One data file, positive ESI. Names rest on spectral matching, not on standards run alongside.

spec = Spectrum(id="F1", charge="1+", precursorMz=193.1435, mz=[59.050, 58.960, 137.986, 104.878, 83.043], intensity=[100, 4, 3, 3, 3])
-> The ion is C9H21O4+. Observed at 513 s. Energy setting: 35.
Peaks: 59.050: C3H7O+

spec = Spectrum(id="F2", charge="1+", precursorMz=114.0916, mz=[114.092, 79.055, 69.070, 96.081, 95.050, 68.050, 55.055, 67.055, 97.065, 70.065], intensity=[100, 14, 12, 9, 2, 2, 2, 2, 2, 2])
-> The ion is C6H12NO+. Observed at 504 s. Energy setting: 35.
Peaks: 55.055: C4H7+; 67.055: C5H7+; 68.050: C4H6N+; 69.070: C5H9+; 70.065: C4H8N+; 79.055: C6H7+; 96.081: C6H10N+; 97.065: C6H9O+; 114.092: C6H12NO+ (precursor)

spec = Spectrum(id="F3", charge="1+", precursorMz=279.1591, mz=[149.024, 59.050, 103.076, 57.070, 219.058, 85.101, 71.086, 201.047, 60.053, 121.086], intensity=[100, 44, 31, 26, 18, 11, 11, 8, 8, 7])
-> The ion is C16H23O4+. Class: Benzene and substituted derivatives. Observed at 510 s. Energy setting: 35.
Candidates for C16H22O4 [M+H]+, with the chance of each: Octyl hydrogen phthalate, CCCCCCCCOC(=O)c1ccccc1C(=O)O, p=19%; Diisobutyl phthalate, CC(C)COC(=O)c1ccccc1C(=O)OCC(C)C, p=7%; Dibutyl phthalate, CCCCOC(=O)c1ccccc1C(=O)OCCCC, p=5%; none of these, p=69%
Peaks: 57.070: C4H9+; 59.050: C3H7O+; 71.086: C5H11+; 85.101: C6H13+; 103.076: C5H11O2+; 121.086: C5H13O3+; 149.024: C8H5O3+

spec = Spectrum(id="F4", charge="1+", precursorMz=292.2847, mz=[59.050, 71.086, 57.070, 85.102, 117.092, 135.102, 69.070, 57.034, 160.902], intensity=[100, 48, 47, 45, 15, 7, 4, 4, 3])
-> C16H38NO3+; most likely C16H34O3 as [M+NH4]+. No structure assigned. Observed at 515 s. Energy setting: 35.
Peaks: 57.034: C3H5O+; 57.070: C4H9+; 59.050: C3H7O+; 69.070: C5H9+; 71.086: C5H11+; 85.102: C6H13+; 117.092: C6H13O2+; 135.102: C6H15O3+

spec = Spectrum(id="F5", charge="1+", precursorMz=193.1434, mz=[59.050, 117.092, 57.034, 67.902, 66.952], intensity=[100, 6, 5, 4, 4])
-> C9H21O4+; most likely C9H20O4 as [M+H]+. No structure assigned. Class: Organooxygen compounds. Observed at 519 s. Energy setting: 35.
Candidates for C9H20O4 [M+H]+, with the chance of each: 2-[2-(2-hydroxypropoxy)propoxy]propan-1-ol, CC(O)COC(C)COC(C)CO, p=11%; 3-[3-(3-hydroxypropoxy)propoxy]propan-1-ol, OCCCOCCCOCCCO, p=11%; 1-[2-(2-hydroxypropoxy)propoxy]propan-2-ol, CC(O)COCC(C)OCC(C)O, p=5%; none of these, p=73%
Peaks: 57.034: C3H5O+; 59.050: C3H7O+; 117.092: C6H13O2+

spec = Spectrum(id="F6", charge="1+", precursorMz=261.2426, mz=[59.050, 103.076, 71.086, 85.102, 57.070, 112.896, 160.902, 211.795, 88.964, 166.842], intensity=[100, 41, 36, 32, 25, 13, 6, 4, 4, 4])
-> C15H33O3+; most likely C15H32O3 as [M+H]+. No structure assigned. Class: Organooxygen compounds. Observed at 507 s. Energy setting: 35.
Candidates for C15H32O3 [M+H]+, with the chance of each: 1-[2-(2-methoxyethoxy)ethoxy]decane, CCCCCCCCCCOCCOCCOC, p=45%; none of these, p=55%
Peaks: 57.070: C4H9+; 59.050: C3H7O+; 71.086: C5H11+; 85.102: C6H13+; 103.076: C5H11O2+

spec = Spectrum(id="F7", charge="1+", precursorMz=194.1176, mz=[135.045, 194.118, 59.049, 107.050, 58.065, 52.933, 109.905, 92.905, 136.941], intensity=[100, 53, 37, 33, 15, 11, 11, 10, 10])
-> The ion is C11H16NO2+. Observed at 502 s. Energy setting: 35.
Peaks: 58.065: C3H8N+; 59.049: C3H7O+; 107.050: C7H7O+; 135.045: C8H7O2+; 194.118: C11H16NO2+ (precursor)

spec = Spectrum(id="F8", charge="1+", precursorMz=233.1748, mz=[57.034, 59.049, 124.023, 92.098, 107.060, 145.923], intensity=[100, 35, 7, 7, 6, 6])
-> The ion is C12H25O4+. Observed at 506 s. Energy setting: 35.
Peaks: 57.034: C3H5O+; 59.049: C3H7O+

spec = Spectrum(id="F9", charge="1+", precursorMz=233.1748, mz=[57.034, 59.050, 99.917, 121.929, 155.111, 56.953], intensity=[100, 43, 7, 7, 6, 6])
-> The ion is C12H25O4+. Observed at 501 s. Energy setting: 35.
Peaks: 57.034: C3H5O+; 59.050: C3H7O+

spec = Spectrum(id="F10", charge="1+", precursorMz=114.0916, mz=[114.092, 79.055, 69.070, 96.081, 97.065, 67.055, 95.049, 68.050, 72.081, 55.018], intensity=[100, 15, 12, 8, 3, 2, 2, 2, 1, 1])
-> The ion is C6H12NO+. Observed at 499 s. Energy setting: 35.
Peaks: 55.018: C3H3O+; 67.055: C5H7+; 68.050: C4H6N+; 69.070: C5H9+; 72.081: C4H10N+; 79.055: C6H7+; 96.081: C6H10N+; 97.065: C6H9O+; 114.092: C6H12NO+ (precursor)

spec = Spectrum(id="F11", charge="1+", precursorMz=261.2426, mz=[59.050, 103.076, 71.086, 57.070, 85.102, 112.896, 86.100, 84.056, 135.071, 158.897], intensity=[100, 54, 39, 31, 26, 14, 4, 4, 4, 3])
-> C15H33O3+; most likely C15H32O3 as [M+H]+. No structure assigned. Class: Organooxygen compounds. Observed at 502 s. Energy setting: 35.
Candidates for C15H32O3 [M+H]+, with the chance of each: 1-[2-(2-methoxyethoxy)ethoxy]decane, CCCCCCCCCCOCCOCCOC, p=45%; none of these, p=55%
Peaks: 57.070: C4H9+; 59.050: C3H7O+; 71.086: C5H11+; 85.102: C6H13+; 103.076: C5H11O2+

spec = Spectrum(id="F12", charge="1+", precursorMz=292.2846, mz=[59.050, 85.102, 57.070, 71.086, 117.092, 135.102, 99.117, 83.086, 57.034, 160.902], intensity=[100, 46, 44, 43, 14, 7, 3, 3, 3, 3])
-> C16H38NO3+; most likely C16H34O3 as [M+NH4]+. No structure assigned. Observed at 509 s. Energy setting: 35.
Peaks: 57.070: C4H9+; 59.050: C3H7O+; 71.086: C5H11+; 85.102: C6H13+; 117.092: C6H13O2+; 135.102: C6H15O3+

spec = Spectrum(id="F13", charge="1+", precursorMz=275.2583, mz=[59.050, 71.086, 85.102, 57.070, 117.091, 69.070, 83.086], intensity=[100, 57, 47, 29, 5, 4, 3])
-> C16H35O3+; most likely C16H34O3 as [M+H]+. No structure assigned. Observed at 511 s. Energy setting: 35.
Candidates for C16H34O3 [M+H]+, with the chance of each: 1-(1-decoxypropan-2-yloxy)propan-2-ol, CCCCCCCCCCOCC(C)OCC(C)O, p=11%; CC(C)CCCC(C)CCOCC(C)OCC(C)O (in silico), p=8%; none of these, p=81%
Peaks: 57.070: C4H9+; 59.050: C3H7O+; 69.070: C5H9+; 71.086: C5H11+; 85.102: C6H13+; 117.091: C6H13O2+

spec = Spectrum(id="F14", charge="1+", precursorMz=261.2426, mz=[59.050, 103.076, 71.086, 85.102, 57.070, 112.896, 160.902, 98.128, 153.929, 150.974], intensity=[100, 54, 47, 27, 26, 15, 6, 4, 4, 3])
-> C15H33O3+; most likely C15H32O3 as [M+H]+. No structure assigned. Class: Organooxygen compounds. Observed at 513 s. Energy setting: 35.
Candidates for C15H32O3 [M+H]+, with the chance of each: 1-[2-(2-methoxyethoxy)ethoxy]decane, CCCCCCCCCCOCCOCCOC, p=45%; none of these, p=55%
Peaks: 57.070: C4H9+; 59.050: C3H7O+; 71.086: C5H11+; 85.102: C6H13+; 103.076: C5H11O2+

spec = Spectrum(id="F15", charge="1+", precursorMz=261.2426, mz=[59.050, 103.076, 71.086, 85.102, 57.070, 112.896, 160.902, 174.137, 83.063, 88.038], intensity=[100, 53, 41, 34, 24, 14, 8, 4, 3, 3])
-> C15H33O3+; most likely C15H32O3 as [M+H]+. No structure assigned. Class: Organooxygen compounds. Observed at 518 s. Energy setting: 35.
Candidates for C15H32O3 [M+H]+, with the chance of each: 1-[2-(2-methoxyethoxy)ethoxy]decane, CCCCCCCCCCOCCOCCOC, p=45%; none of these, p=55%
Peaks: 57.070: C4H9+; 59.050: C3H7O+; 71.086: C5H11+; 85.102: C6H13+; 103.076: C5H11O2+

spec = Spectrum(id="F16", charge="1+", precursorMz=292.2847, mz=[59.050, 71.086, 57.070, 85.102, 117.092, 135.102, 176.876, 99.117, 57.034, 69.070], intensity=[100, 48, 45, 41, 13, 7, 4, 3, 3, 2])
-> C16H38NO3+; most likely C16H34O3 as [M+NH4]+. No structure assigned. Observed at 504 s. Energy setting: 35.
Peaks: 57.070: C4H9+; 59.050: C3H7O+; 71.086: C5H11+; 85.102: C6H13+; 117.092: C6H13O2+; 135.102: C6H15O3+

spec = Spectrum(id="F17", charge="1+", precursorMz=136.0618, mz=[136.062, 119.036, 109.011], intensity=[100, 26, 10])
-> The ion is C5H6N5+. Observed at 517 s. Energy setting: 35.
Peaks: 119.036: C5H3N4+; 136.062: C5H6N5+ (precursor)

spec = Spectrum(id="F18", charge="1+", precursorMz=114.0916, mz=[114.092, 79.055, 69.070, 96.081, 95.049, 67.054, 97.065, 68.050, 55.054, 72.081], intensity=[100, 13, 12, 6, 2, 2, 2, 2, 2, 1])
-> The ion is C6H12NO+. Observed at 509 s. Energy setting: 35.
Peaks: 55.054: C4H7+; 67.054: C5H7+; 68.050: C4H6N+; 69.070: C5H9+; 72.081: C4H10N+; 79.055: C6H7+; 96.081: C6H10N+; 97.065: C6H9O+; 114.092: C6H12NO+ (precursor)

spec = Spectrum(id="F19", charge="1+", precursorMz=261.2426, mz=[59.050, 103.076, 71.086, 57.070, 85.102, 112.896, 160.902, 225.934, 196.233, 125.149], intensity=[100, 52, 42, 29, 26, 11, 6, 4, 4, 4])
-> C15H33O3+; most likely C15H32O3 as [M+H]+. No structure assigned. Class: Organooxygen compounds. Observed at 497 s. Energy setting: 35.
Candidates for C15H32O3 [M+H]+, with the chance of each: 1-[2-(2-methoxyethoxy)ethoxy]decane, CCCCCCCCCCOCCOCCOC, p=45%; none of these, p=55%
Peaks: 57.070: C4H9+; 59.050: C3H7O+; 71.086: C5H11+; 85.102: C6H13+; 103.076: C5H11O2+

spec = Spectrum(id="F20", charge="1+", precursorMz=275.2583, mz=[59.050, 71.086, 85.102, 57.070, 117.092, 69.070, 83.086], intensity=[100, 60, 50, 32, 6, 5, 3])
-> C16H35O3+; most likely C16H34O3 as [M+H]+. No structure assigned. Observed at 516 s. Energy setting: 35.
Candidates for C16H34O3 [M+H]+, with the chance of each: 1-(1-decoxypropan-2-yloxy)propan-2-ol, CCCCCCCCCCOCC(C)OCC(C)O, p=11%; CC(C)CCCC(C)CCOCC(C)OCC(C)O (in silico), p=8%; none of these, p=81%
Peaks: 57.070: C4H9+; 59.050: C3H7O+; 69.070: C5H9+; 71.086: C5H11+; 85.102: C6H13+; 117.092: C6H13O2+

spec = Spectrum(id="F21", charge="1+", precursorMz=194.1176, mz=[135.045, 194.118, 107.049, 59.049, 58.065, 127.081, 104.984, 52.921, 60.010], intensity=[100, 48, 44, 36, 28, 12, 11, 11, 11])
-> The ion is C11H16NO2+. Observed at 507 s. Energy setting: 35.
Peaks: 58.065: C3H8N+; 59.049: C3H7O+; 107.049: C7H7O+; 135.045: C8H7O2+; 194.118: C11H16NO2+ (precursor)

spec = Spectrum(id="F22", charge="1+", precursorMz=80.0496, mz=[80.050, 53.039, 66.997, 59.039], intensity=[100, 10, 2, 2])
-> The ion is C5H6N+. Observed at 518 s. Energy setting: 35.
Peaks: 53.039: C4H5+; 80.050: C5H6N+ (precursor)

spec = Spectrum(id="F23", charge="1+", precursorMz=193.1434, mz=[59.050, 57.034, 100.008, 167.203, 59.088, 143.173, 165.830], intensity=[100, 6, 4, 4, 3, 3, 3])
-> The ion is C9H21O4+. Observed at 497 s. Energy setting: 35.
Candidates for C9H20O4 [M+H]+, with the chance of each: 1-[2-(1-hydroxypropoxy)propoxy]propan-1-ol, CCC(O)OCC(C)OC(O)CC, p=26%; 2-[2-(2-hydroxypropoxy)propoxy]propan-1-ol, CC(O)COC(C)COC(C)CO, p=16%; none of these, p=58%
Peaks: 57.034: C3H5O+; 59.050: C3H7O+

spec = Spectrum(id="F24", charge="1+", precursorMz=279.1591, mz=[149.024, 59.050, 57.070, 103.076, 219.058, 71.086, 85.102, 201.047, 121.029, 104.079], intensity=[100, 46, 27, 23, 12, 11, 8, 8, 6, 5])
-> The ion is C16H23O4+. Observed at 515 s. Energy setting: 35.
Candidates for C16H22O4 [M+H]+, with the chance of each: Dibutyl phthalate, CCCCOC(=O)c1ccccc1C(=O)OCCCC, p=30%; Diisobutyl phthalate, CC(C)COC(=O)c1ccccc1C(=O)OCC(C)C, p=7%; Octyl hydrogen phthalate, CCCCCCCCOC(=O)c1ccccc1C(=O)O, p=6%; none of these, p=57%
Peaks: 57.070: C4H9+; 59.050: C3H7O+; 71.086: C5H11+; 85.102: C6H13+; 103.076: C5H11O2+; 121.029: C7H5O2+; 149.024: C8H5O3+

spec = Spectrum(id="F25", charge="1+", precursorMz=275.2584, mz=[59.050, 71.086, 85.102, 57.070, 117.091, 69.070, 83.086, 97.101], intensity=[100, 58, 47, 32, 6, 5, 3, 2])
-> C16H35O3+; most likely C16H34O3 as [M+H]+. No structure assigned. Observed at 500 s. Energy setting: 35.
Candidates for C16H34O3 [M+H]+, with the chance of each: 1-(1-decoxypropan-2-yloxy)propan-2-ol, CCCCCCCCCCOCC(C)OCC(C)O, p=11%; CC(C)CCCC(C)CCOCC(C)OCC(C)O (in silico), p=8%; none of these, p=81%
Peaks: 57.070: C4H9+; 59.050: C3H7O+; 69.070: C5H9+; 71.086: C5H11+; 85.102: C6H13+; 117.091: C6H13O2+

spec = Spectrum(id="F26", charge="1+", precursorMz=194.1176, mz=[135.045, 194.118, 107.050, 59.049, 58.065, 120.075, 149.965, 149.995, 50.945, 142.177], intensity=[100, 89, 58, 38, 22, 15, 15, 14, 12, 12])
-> C11H16NO2+; most likely C11H15NO2 as [M+H]+. No structure assigned. Observed at 518 s. Energy setting: 35.
Candidates for C11H15NO2 [M+H]+, with the chance of each: Butyl 4-aminobenzoate, CCCCOC(=O)c1ccc(N)cc1, p=30%; pentyl pyridine-4-carboxylate, CCCCCOC(=O)c1ccncc1, p=4%; none of these, p=66%
Peaks: 58.065: C3H8N+; 59.049: C3H7O+; 107.050: C7H7O+; 135.045: C8H7O2+; 194.118: C11H16NO2+ (precursor)

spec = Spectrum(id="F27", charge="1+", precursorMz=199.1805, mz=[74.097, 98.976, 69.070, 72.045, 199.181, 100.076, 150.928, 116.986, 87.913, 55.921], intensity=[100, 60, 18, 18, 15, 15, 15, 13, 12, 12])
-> C11H23N2O+; most likely C11H22N2O as [M+H]+. No structure assigned. Observed at 500 s. Energy setting: 35.
Candidates for C11H22N2O [M+H]+, with the chance of each: 3-cyclohexyl-1,1-diethylurea, CCN(CC)C(=O)NC1CCCCC1, p=14%; none of these, p=86%
Peaks: 69.070: C5H9+; 72.045: C3H6NO+; 74.097: C4H12N+; 100.076: C5H10NO+; 199.181: C11H23N2O+ (precursor)

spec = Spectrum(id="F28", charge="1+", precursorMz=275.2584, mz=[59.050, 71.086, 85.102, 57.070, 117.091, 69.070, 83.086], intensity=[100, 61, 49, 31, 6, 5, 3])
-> C16H35O3+; most likely C16H34O3 as [M+H]+. No structure assigned. Observed at 506 s. Energy setting: 35.
Candidates for C16H34O3 [M+H]+, with the chance of each: 1-(1-decoxypropan-2-yloxy)propan-2-ol, CCCCCCCCCCOCC(C)OCC(C)O, p=11%; CC(C)CCCC(C)CCOCC(C)OCC(C)O (in silico), p=8%; none of these, p=81%
Peaks: 57.070: C4H9+; 59.050: C3H7O+; 69.070: C5H9+; 71.086: C5H11+; 85.102: C6H13+; 117.091: C6H13O2+

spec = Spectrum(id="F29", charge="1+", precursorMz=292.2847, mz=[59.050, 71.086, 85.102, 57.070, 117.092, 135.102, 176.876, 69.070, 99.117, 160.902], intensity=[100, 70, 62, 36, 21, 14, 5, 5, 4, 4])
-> C16H38NO3+; most likely C16H34O3 as [M+NH4]+. No structure assigned. Observed at 520 s. Energy setting: 35.
Peaks: 57.070: C4H9+; 59.050: C3H7O+; 69.070: C5H9+; 71.086: C5H11+; 85.102: C6H13+; 99.117: C7H15+; 117.092: C6H13O2+; 135.102: C6H15O3+

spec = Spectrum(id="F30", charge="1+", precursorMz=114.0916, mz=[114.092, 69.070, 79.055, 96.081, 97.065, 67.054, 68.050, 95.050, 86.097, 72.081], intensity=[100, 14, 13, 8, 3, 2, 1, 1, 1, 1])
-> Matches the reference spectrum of Caprolactam. Formula C6H11NO, ion [M+H]+, structure O=C1CCCCCN1. Belongs to Organoheterocyclic compounds / Lactams. Observed at 514 s. Energy setting: 35.
Peaks: 67.054: C5H7+; 68.050: C4H6N+; 69.070: C5H9+; 72.081: C4H10N+; 79.055: C6H7+; 86.097: C5H12N+; 96.081: C6H10N+; 97.065: C6H9O+; 114.092: C6H12NO+ (precursor)

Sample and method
Organism: Vibrio cholerae
MS platform: Thermo Fusion Orbitrap
Study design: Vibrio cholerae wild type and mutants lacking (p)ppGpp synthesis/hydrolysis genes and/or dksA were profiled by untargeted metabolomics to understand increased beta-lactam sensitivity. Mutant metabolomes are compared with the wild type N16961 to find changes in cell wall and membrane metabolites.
Material: bacterial cells
Strain: N16961 background
Method: hilic pos
This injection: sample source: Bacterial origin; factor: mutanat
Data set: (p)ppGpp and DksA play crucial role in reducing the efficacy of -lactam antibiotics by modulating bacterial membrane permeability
